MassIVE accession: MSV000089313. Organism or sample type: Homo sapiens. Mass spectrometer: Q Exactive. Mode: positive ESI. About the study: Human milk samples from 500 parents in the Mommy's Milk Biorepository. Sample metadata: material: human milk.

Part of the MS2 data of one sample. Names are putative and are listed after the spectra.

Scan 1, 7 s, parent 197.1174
69.045 <117>
69.070 <190>
79.055 <122> C6H7+
81.070 <174> C6H9+
85.029 <190>
91.054 <122> C7H7+
93.070 <201> C7H9+
95.049 <182> C6H7O+
95.086 <289> C7H11+
97.065 <144>
105.070 <206> C8H9+
107.086 <552> C8H11+
109.065 <152> C7H9O+
109.101 <150> C8H13+
111.081 <104>
121.065 <114> C8H9O+
121.101 <166>
133.101 <446> C10H13+
135.081 <226> C9H11O+
135.117 <541> C10H15+
137.060 <145> C8H9O2+
137.096 <149> C9H13O+
138.055 <401>
138.092 <183>
139.076 <208>
151.076 <223> C9H11O2+
151.112 <157> C10H15O+
152.107 <129>
153.091 <133>
161.096 <316> C11H13O+
166.050 <256>
179.070 <160>
179.107 <999> C11H15O2+
180.088 <113>
181.086 <119>
197.117 <655> C11H17O3+ (precursor)
Scan 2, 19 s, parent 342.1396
57.034 <32>
61.029 <299> C2H5O2+
69.034 <51> C4H5O+
73.029 <114> C3H5O2+
85.029 <999> C4H5O2+
91.039 <573> C3H7O3+
97.029 <374> C5H5O2+
99.044 <40>
103.039 <28>
109.028 <49> C6H5O2+
115.039 <35>
127.039 <463> C6H7O3+
128.042 <20>
145.050 <637> C6H9O4+
146.053 <25>
163.060 <437> C6H11O5+
164.064 <24>
Scan 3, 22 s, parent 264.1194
56.961 <28>
58.089 <30>
69.005 <30>
85.029 <196> C4H5O2+
86.032 <52>
90.055 <108> C3H8NO2+
91.039 <31>
91.890 <44>
97.029 <37>
103.039 <258> C4H7O3+
103.127 <36>
122.071 <973> C6H8N3+
127.039 <40> C6H7O3+
131.086 <33>
132.077 <999> C4H10N3O2+
133.080 <75>
144.048 <259>
146.089 <37>
158.997 <48>
182.930 <36>
230.855 <36>
247.133 <52>
264.120 <354> C9H18N3O6+ (precursor)

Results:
1 (197.1174): Tentative: Loliolide (C11H16O3, [M+H]+), C12(C)CC(O)CC(C)(C)C1=CC(=O)O2, or a close isomer. Class: Organoheterocyclic compounds > Benzofurans.
2 (342.1396): Ion C12H24NO10+, likely [M+NH4]+ of C12H20O10; structure open.
Possible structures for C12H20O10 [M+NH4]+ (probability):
bis-fructose 2',1:2,1'-dianhydride, OCC1OC2(COC3(CO2)OC(CO)C(O)C3O)C(O)C1O (0.11)
OCC1OC(O)C(O)C(O)C1OC1OC2COC(C2O)C1O (0.10)
OCC1OC2OCC3(OCC(O)C(O)C3O)OC2C(O)C1O (0.10)
OCC1OC2OC3C(OC(CO)C(O)C3O)OC2C(O)C1O (0.10)
OCC1OC2OCC3(OC(CO)C(O)C3O)OC2C(O)C1O (0.09)
none of these (0.50)
3 (264.1194): Composition C9H18N3O6+; not identified further. This ion alone may not settle the call.
